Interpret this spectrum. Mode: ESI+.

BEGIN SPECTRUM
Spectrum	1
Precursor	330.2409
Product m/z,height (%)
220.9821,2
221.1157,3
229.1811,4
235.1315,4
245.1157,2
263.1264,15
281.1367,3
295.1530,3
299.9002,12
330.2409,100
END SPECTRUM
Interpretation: Unassigned. RT = 5.9 min

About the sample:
Listed for the study as a whole: environmental samples, Synechococcus
Acquired on: Q Exactive Plus
Preparation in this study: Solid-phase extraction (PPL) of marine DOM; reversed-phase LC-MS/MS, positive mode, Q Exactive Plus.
Method: positive mode MS2, Q Exactive Plus
Material: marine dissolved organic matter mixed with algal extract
Study: DOM Inter-Laboratory-LCMS-2021-Lab030
Repository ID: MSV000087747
